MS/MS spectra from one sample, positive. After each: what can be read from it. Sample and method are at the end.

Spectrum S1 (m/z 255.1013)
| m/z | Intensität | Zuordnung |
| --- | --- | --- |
| 81.0703 | 569 |  |
| 105.0337 | 6752 | C7H5O+ |
| 121.1012 | 612 |  |
| 163.1486 | 626 |  |
| 177.0548 | 1092 | C10H9O3+ (C6H6 lost) |
| 195.1018 | 3027 |  |
| 209.0965 | 9999 | C15H13O+ (CH2O2 lost) |
| 210.0999 | 590 |  |
| 212.1260 | 891 |  |
| 255.1015 | 1357 | precursor |
What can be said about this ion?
Tentative: Ketoprofen (C16H14O3, [M+H]+), O=C(O)C(C)c1cccc(C(=O)c2ccccc2)c1, or a close isomer. Compound class: Benzenoids / Benzene and substituted derivatives. Eluted at 273 s.

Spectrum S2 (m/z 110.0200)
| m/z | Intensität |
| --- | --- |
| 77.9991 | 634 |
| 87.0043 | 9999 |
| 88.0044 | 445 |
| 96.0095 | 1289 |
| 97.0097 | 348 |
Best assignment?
No annotation. Eluted at 275 s.

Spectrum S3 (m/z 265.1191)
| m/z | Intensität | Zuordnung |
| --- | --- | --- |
| 83.0606 | 430 | C4H7N2+ |
| 84.0447 | 2013 | C4H6NO+ |
| 91.0544 | 1676 | C7H7+ benzyl/tropylium |
| 101.0711 | 343 | C4H9N2O+ |
| 129.0660 | 1180 | C5H9N2O2+ |
| 130.0501 | 9999 | C5H8NO3+ from *C(CCC(N)=O)C(=O)O |
| 136.0760 | 1451 | C8H10NO+ from *NC(=O)Cc1ccccc1 |
| 147.0766 | 1108 | C5H11N2O3+ from *NC(CCC(N)=O)C(=O)O |
| 149.0601 | 607 |  |
| 151.0757 | 350 |  |
Identity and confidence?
[M+H]+ of Phenylacetylglutamine (C13H16N2O4); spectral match. NC(=O)CCC(NC(=O)Cc1ccccc1)C(=O)O. Compound class: Organic acids and derivatives > Carboxylic acids and derivatives. Eluted at 275 s.

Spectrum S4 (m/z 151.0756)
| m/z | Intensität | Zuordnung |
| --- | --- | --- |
| 67.0548 | 1063 | C5H7+ (C4H4O2 lost) |
| 87.0043 | 906 |  |
| 95.0129 | 1278 | C5H3O2+ (C4H8 lost) |
| 95.0857 | 2203 | C7H11+ (C2O2 lost) |
| 105.0701 | 1329 | C8H9+ (CH2O2 lost) |
| 110.0603 | 4116 |  |
| 122.0605 | 754 |  |
| 123.0807 | 4309 | C8H11O+ (CO lost) |
| 134.0602 | 1261 |  |
| 151.0757 | 9999 | precursor |
Annotation?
The ion is C9H11O2+. May be an in-source fragment. Confidence 0.99. Eluted at 277 s.

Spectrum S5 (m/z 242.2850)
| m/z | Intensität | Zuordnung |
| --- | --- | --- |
| 57.0705 | 3650 | C4H9+ |
| 71.0860 | 2812 | C5H11+ |
| 81.0702 | 341 |  |
| 85.1014 | 1904 | C6H13+ |
| 95.0856 | 399 |  |
| 130.0503 | 774 |  |
| 161.0963 | 457 |  |
| 207.1022 | 407 |  |
| 214.0732 | 511 |  |
| 242.2846 | 9999 | precursor |
What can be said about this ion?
The ion is C16H36N+. Likely class: Organonitrogen compounds. Confidence 1.00. Eluted at 277 s.

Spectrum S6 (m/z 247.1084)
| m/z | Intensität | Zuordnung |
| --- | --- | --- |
| 83.0607 | 313 | C4H7N2+ |
| 84.0447 | 4240 | C4H6NO+ |
| 91.0544 | 9999 | C7H7+ benzyl/tropylium |
| 124.0871 | 608 |  |
| 129.0661 | 7685 | C5H9N2O2+ from *NC1CCC(=O)NC1=O |
| 130.0501 | 484 |  |
| 136.0760 | 2959 | C8H10NO+ from *NC(=O)Cc1ccccc1 |
| 151.0757 | 377 |  |
Annotation?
C13H14N2O3, seen as [M+H]+. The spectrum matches Antineoplaston A10, O=C1CCC(NC(=O)Cc2ccccc2)C(=O)N1 (MSI level 2). (Organic acids and derivatives > Carboxylic acids and derivatives). Eluted at 281 s.

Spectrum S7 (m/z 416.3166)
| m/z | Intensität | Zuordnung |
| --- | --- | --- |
| 76.0397 | 9999 | C2H6NO2+ |
| 81.0702 | 1321 | C6H9+ |
| 85.0650 | 1831 | C5H9O+ |
| 95.0857 | 995 | C7H11+ |
| 107.0857 | 1105 | C8H11+ |
| 135.1169 | 1196 | C10H15+ |
| 213.1639 | 1293 | C16H21+ |
| 323.2734 | 3672 | C24H35+ (C2H7NO3 lost) |
| 341.2847 | 2268 | C24H37O+ (C2H5NO2 lost) |
| 416.3164 | 2551 | precursor |
Annotation?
Level 2: Glycolithocholic acid | C26H43NO4 | [M+H-H2O]+ | CC(CCC(=O)NCC(=O)O)C1CCC2C3CCC4CC(O)CCC4(C)C3CCC12C. Compound class: Lipids and lipid-like molecules > Steroids and steroid derivatives. Eluted at 283 s.

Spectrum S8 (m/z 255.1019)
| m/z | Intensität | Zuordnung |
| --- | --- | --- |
| 81.0701 | 361 |  |
| 95.0858 | 365 |  |
| 105.0337 | 6533 | C7H5O+ |
| 177.0549 | 1160 | C10H9O3+ (C6H6 lost) |
| 194.0726 | 557 |  |
| 195.1018 | 404 |  |
| 209.0965 | 9999 | C15H13O+ (CH2O2 lost) |
| 210.0994 | 602 |  |
| 219.1385 | 403 |  |
| 255.1020 | 1268 | precursor |
Annotation?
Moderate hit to Ketoprofen, CC(C(=O)O)c1cccc(C(=O)c2ccccc2)c1; C16H14O3 as [M+H]+. The formula is firmer than the structure. Class: Benzenoids > Benzene and substituted derivatives. Eluted at 284 s.

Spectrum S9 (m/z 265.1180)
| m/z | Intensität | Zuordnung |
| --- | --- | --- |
| 83.0606 | 406 | C4H7N2+ |
| 84.0446 | 1976 | C4H6NO+ |
| 91.0544 | 1537 | C7H7+ benzyl/tropylium |
| 129.0660 | 1177 | C5H9N2O2+ |
| 130.0501 | 9999 | C5H8NO3+ from *C(CCC(N)=O)C(=O)O |
| 136.0759 | 1546 | C8H10NO+ from *NC(=O)Cc1ccccc1 |
| 147.0766 | 1034 | C5H11N2O3+ from *NC(CCC(N)=O)C(=O)O |
| 151.0756 | 317 |  |
| 191.1068 | 900 |  |
What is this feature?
C13H16N2O4, seen as [M+H]+. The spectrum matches Phenylacetylglutamine, NC(=O)CCC(NC(=O)Cc1ccccc1)C(=O)O (MSI level 2). Class: Organic acids and derivatives / Carboxylic acids and derivatives. Eluted at 286 s.

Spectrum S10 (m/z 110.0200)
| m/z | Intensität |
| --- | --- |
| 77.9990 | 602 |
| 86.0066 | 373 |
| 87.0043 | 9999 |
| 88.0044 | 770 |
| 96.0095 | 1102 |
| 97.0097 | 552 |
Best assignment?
Unassigned. Eluted at 286 s.

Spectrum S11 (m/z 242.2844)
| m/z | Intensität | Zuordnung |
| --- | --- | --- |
| 57.0705 | 3982 | C4H9+ |
| 69.0704 | 191 | C5H9+ |
| 71.0860 | 3130 | C5H11+ |
| 85.1014 | 1799 | C6H13+ |
| 95.0857 | 204 |  |
| 115.0757 | 283 |  |
| 119.0858 | 188 |  |
| 130.0502 | 403 |  |
| 194.1183 | 513 |  |
| 242.2846 | 9999 | precursor |
Annotation?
The ion is C16H36N+. Likely class: Organonitrogen compounds. Confidence 1.00. Eluted at 288 s.

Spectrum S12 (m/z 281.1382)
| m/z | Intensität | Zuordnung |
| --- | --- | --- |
| 57.0341 | 1030 | C3H5O+ |
| 69.0339 | 3889 | C4H5O+ |
| 83.0494 | 967 | C5H7O+ |
| 85.0287 | 1111 | C4H5O2+ |
| 107.0857 | 5058 | C8H11+ |
| 111.0443 | 806 | C6H7O2+ |
| 119.0858 | 838 | C9H11+ |
| 129.0547 | 866 | C6H9O3+ |
| 135.0806 | 9999 | C9H11O+ |
| 152.0707 | 1073 |  |
Identity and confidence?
The ion is C15H21O5+. Confidence 1.00. Eluted at 291 s.
Chance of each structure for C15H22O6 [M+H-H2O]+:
- Cc1ccc(C2OC(CO)C(O)C(C(O)CO)O2)cc1C (0.27)
- Cc1ccc(C2OCC(O)C(C(O)C(O)CO)O2)cc1C (0.09)
- Cc1ccc(C2OCC(O)C(C(O)C(O)CO)O2)c(C)c1 (0.07)
- something else (0.57)

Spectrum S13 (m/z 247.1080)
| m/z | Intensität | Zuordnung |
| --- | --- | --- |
| 84.0447 | 4172 | C4H6NO+ |
| 91.0544 | 9999 | C7H7+ benzyl/tropylium |
| 124.0872 | 856 |  |
| 129.0660 | 7690 | C5H9N2O2+ from *NC1CCC(=O)NC1=O |
| 130.0501 | 404 |  |
| 136.0759 | 2920 | C8H10NO+ from *NC(=O)Cc1ccccc1 |
Annotation?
Putatively Antineoplaston A10 (C13H14N2O3, [M+H]+): O=C1CCC(NC(=O)Cc2ccccc2)C(=O)N1. Belongs to Organic acids and derivatives > Carboxylic acids and derivatives. Eluted at 293 s.

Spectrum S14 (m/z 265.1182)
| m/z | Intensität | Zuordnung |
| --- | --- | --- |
| 83.0607 | 375 | C4H7N2+ |
| 84.0447 | 1938 | C4H6NO+ |
| 91.0544 | 1612 | C7H7+ benzyl/tropylium |
| 101.0711 | 348 | C4H9N2O+ |
| 129.0660 | 1254 | C5H9N2O2+ |
| 130.0501 | 9999 | C5H8NO3+ from *C(CCC(N)=O)C(=O)O |
| 136.0759 | 1428 | C8H10NO+ from *NC(=O)Cc1ccccc1 |
| 147.0766 | 1022 | C5H11N2O3+ from *NC(CCC(N)=O)C(=O)O |
| 151.0756 | 341 |  |
Which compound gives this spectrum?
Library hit: Phenylacetylglutamine; C13H16N2O4; [M+H]+; NC(=O)CCC(NC(=O)Cc1ccccc1)C(=O)O. Compound class: Organic acids and derivatives / Carboxylic acids and derivatives. Eluted at 297 s.

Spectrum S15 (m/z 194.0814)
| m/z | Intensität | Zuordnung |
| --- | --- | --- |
| 76.0397 | 5068 | C2H6NO2+ |
| 91.0544 | 8147 | C7H7+ |
| 95.0494 | 3837 | C6H7O+ (C4H5NO2 lost) |
| 105.0337 | 9999 | C7H5O+ (C3H7NO2 lost) |
| 119.0494 | 7106 | C8H7O+ (C2H5NO2 lost) |
| 133.0649 | 4394 | C9H9O+ (CH3NO2 lost) |
| 133.1015 | 4021 |  |
| 135.0442 | 9402 | C8H7O2+ (C2H5NO lost) |
| 177.0551 | 5924 | C10H9O3+ (NH3 lost) |
| 194.0814 | 4322 | precursor |
Which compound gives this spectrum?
C10H12NO3+; most likely C10H11NO3 as [M+H]+. No structure assigned. Confidence 0.74. Eluted at 297 s.

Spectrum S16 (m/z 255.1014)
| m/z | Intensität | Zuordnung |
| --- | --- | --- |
| 81.0702 | 377 |  |
| 93.0700 | 330 |  |
| 95.0493 | 333 |  |
| 95.0857 | 399 |  |
| 105.0337 | 6454 | C7H5O+ |
| 177.0549 | 1076 | C10H9O3+ (C6H6 lost) |
| 194.0733 | 435 |  |
| 209.0964 | 9999 | C15H13O+ (CH2O2 lost) |
| 210.0994 | 565 |  |
| 255.1011 | 1575 | precursor |
What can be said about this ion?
C16H14O3, [M+H]+: Ketoprofen or an isomer (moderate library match). CC(C(=O)O)c1cccc(C(=O)c2ccccc2)c1. (Benzenoids / Benzene and substituted derivatives). Eluted at 297 s.

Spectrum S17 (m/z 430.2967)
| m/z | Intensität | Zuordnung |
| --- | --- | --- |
| 76.0397 | 9999 | C2H6NO2+ |
| 81.0702 | 912 | C6H9+ |
| 85.0649 | 2121 | C5H9O+ |
| 95.0856 | 901 | C7H11+ |
| 133.1017 | 2228 | C10H13+ |
| 135.1168 | 849 | C10H15+ |
| 227.1436 | 992 | C16H19O+ |
| 337.2524 | 3335 | C24H33O+ (C2H7NO3 lost) |
| 355.2633 | 3659 | C24H35O2+ (C2H5NO2 lost) |
| 430.2953 | 1102 | precursor |
Annotation?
Level 4: C26H40NO4+. Eluted at 298 s.

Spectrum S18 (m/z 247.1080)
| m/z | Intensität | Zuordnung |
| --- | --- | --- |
| 84.0446 | 4265 | C4H6NO+ |
| 91.0544 | 9999 | C7H7+ benzyl/tropylium |
| 124.0871 | 1571 |  |
| 129.0660 | 7636 | C5H9N2O2+ from *NC1CCC(=O)NC1=O |
| 130.0501 | 473 |  |
| 136.0759 | 2739 | C8H10NO+ from *NC(=O)Cc1ccccc1 |
Best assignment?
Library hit: Antineoplaston A10; C13H14N2O3; [M+H]+; O=C1CCC(NC(=O)Cc2ccccc2)C(=O)N1. (Organic acids and derivatives > Carboxylic acids and derivatives). Eluted at 304 s.

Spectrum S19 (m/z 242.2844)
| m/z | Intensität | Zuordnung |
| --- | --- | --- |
| 57.0705 | 4191 | C4H9+ |
| 71.0860 | 3171 | C5H11+ |
| 85.1014 | 1926 | C6H13+ |
| 242.2847 | 9999 | precursor |
Identity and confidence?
The ion is C16H36N+. Likely class: Organonitrogen compounds. Confidence 1.00. Eluted at 309 s.

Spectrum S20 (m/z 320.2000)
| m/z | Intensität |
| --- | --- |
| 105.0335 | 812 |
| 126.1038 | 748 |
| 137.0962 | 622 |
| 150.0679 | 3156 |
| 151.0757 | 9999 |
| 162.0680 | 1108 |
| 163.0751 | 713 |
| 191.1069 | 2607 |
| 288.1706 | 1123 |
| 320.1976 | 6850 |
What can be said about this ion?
No annotation. Eluted at 311 s.

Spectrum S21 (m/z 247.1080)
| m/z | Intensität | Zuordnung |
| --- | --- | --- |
| 83.0606 | 333 | C4H7N2+ |
| 84.0447 | 4111 | C4H6NO+ |
| 91.0544 | 9999 | C7H7+ benzyl/tropylium |
| 124.0871 | 2881 |  |
| 129.0660 | 7568 | C5H9N2O2+ from *NC1CCC(=O)NC1=O |
| 130.0501 | 404 |  |
| 136.0759 | 2751 | C8H10NO+ from *NC(=O)Cc1ccccc1 |
Best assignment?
[M+H]+ of Antineoplaston A10 (C13H14N2O3); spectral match. c1cccc(CC(=O)NC2CCC(=O)NC2=O)c1. Belongs to Organic acids and derivatives > Carboxylic acids and derivatives. Eluted at 315 s.

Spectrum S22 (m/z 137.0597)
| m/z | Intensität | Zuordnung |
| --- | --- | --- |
| 67.0546 | 900 | C5H7+ (C3H2O2 lost) |
| 81.0702 | 2881 | C6H9+ (C2O2 lost) |
| 91.0544 | 9999 | C7H7+ (CH2O2 lost) |
| 92.0576 | 1149 |  |
| 93.0701 | 1147 | C7H9+ (CO2 lost) |
| 95.0856 | 1125 |  |
| 109.0650 | 2556 | C7H9O+ (CO lost) |
| 120.0446 | 966 |  |
| 126.9722 | 1423 |  |
| 137.0600 | 4619 | precursor |
What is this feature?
The ion is C8H9O2+. May be an in-source fragment. Confidence 1.00. Eluted at 317 s.

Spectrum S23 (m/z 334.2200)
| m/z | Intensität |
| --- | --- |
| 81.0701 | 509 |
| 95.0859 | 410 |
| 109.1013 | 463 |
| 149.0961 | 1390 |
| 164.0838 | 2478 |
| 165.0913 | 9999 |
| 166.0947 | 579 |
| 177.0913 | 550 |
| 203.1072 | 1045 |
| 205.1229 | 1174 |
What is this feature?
No confident match or formula. Eluted at 318 s.

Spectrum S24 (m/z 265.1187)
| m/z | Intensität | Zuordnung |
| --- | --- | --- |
| 83.0606 | 381 | C4H7N2+ |
| 84.0446 | 1999 | C4H6NO+ |
| 91.0544 | 1710 | C7H7+ benzyl/tropylium |
| 101.0711 | 369 | C4H9N2O+ |
| 129.0660 | 1233 | C5H9N2O2+ |
| 130.0501 | 9999 | C5H8NO3+ from *C(CCC(N)=O)C(=O)O |
| 136.0759 | 1438 | C8H10NO+ from *NC(=O)Cc1ccccc1 |
| 147.0766 | 1089 | C5H11N2O3+ from *NC(CCC(N)=O)C(=O)O |
| 151.0756 | 434 |  |
| 223.1333 | 1110 |  |
What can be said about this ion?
Phenylacetylglutamine, C13H16N2O4, [M+H]+, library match (level 2). SMILES NC(=O)CCC(NC(=O)Cc1ccccc1)C(=O)O. Class: Organic acids and derivatives / Carboxylic acids and derivatives. Eluted at 319 s.

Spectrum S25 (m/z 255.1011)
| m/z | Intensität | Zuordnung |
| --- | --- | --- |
| 69.0703 | 493 |  |
| 83.0858 | 485 |  |
| 95.0859 | 386 |  |
| 105.0337 | 6518 | C7H5O+ |
| 177.0549 | 1032 | C10H9O3+ (C6H6 lost) |
| 194.0724 | 546 |  |
| 209.0965 | 9999 | C15H13O+ (CH2O2 lost) |
| 210.0997 | 651 |  |
| 219.1383 | 431 |  |
| 255.1012 | 1554 | precursor |
Identity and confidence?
[M+H]+ of C16H14O3. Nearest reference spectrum Ketoprofen, CC(C(=O)O)c1cccc(C(=O)c2ccccc2)c1; the fit is partial, so an isomer is as likely. Class: Benzenoids / Benzene and substituted derivatives. Eluted at 319 s.

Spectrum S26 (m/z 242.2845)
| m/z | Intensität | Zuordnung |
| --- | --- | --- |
| 57.0705 | 3935 | C4H9+ |
| 71.0860 | 3078 | C5H11+ |
| 85.1014 | 1905 | C6H13+ |
| 242.2847 | 9999 | precursor |
Best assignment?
The ion is C16H36N+. Likely class: Organonitrogen compounds. Confidence 1.00. Eluted at 319 s.

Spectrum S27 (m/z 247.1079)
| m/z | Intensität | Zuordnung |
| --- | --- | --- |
| 56.0500 | 366 | C3H6N+ |
| 83.0606 | 341 | C4H7N2+ |
| 84.0446 | 4052 | C4H6NO+ |
| 91.0544 | 9999 | C7H7+ benzyl/tropylium |
| 124.0871 | 3552 |  |
| 129.0659 | 7548 | C5H9N2O2+ from *NC1CCC(=O)NC1=O |
| 130.0500 | 364 |  |
| 136.0758 | 2710 | C8H10NO+ from *NC(=O)Cc1ccccc1 |
Best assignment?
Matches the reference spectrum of Antineoplaston A10. Formula C13H14N2O3, ion [M+H]+, structure O=C1CCC(NC(=O)Cc2ccccc2)C(=O)N1. Compound class: Carboxylic acids and derivatives. Eluted at 325 s.

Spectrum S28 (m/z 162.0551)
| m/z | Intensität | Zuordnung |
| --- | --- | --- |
| 105.0337 | 9999 | C7H5O+ (C2H3NO lost) |
| 106.0369 | 359 |  |
| 118.0652 | 2075 | C8H8N+ (CO2 lost) |
| 129.0700 | 546 |  |
| 134.0602 | 947 | C8H8NO+ (CO lost) |
| 144.0446 | 636 | C9H6NO+ (H2O lost) |
| 162.0552 | 4699 | precursor |
Best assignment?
The ion is C9H8NO2+. Confidence 0.99. Eluted at 326 s.

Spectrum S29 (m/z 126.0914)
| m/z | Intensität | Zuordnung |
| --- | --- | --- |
| 55.0548 | 624 | C4H7+ (C3H5NO lost) |
| 69.0704 | 600 | C5H9+ (C2H3NO lost) |
| 79.0545 | 728 | C6H7+ (CH5NO lost) |
| 81.0338 | 965 | C5H5O+ (C2H7N lost) |
| 81.0701 | 1335 | C6H9+ (CH3NO lost) |
| 83.0858 | 685 | C6H11+ (HNCO lost) |
| 84.0445 | 1355 | C4H6NO+ (C3H6 lost) |
| 98.0601 | 2213 | C5H8NO+ (C2H4 lost) |
| 99.0442 | 1401 |  |
| 126.0916 | 9999 | precursor |
Best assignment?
The ion is C7H12NO+. Confidence 0.92. Eluted at 329 s.

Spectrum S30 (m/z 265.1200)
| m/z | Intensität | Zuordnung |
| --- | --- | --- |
| 83.0606 | 376 | C4H7N2+ |
| 84.0446 | 1981 | C4H6NO+ |
| 91.0543 | 1587 | C7H7+ benzyl/tropylium |
| 101.0710 | 379 | C4H9N2O+ |
| 102.0550 | 353 | C4H8NO2+ |
| 129.0660 | 1160 | C5H9N2O2+ |
| 130.0500 | 9999 | C5H8NO3+ from *C(CCC(N)=O)C(=O)O |
| 136.0759 | 1456 | C8H10NO+ from *NC(=O)Cc1ccccc1 |
| 147.0766 | 982 | C5H11N2O3+ from *NC(CCC(N)=O)C(=O)O |
| 223.1332 | 682 |  |
What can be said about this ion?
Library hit: Phenylacetylglutamine; C13H16N2O4; [M+H]+; NC(=O)CCC(NC(=O)Cc1ccccc1)C(=O)O. Class: Organic acids and derivatives > Carboxylic acids and derivatives. Eluted at 330 s.

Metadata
Source: Homo sapiens
Acquired on: Q Exactive
This injection: material: urine; clinical group: healthy; extract: methanol; method: C18 positive ESI, Q Exactive
Title: Amerindians UrbanizationGradient
Keywords: feces, urine, skin, urban
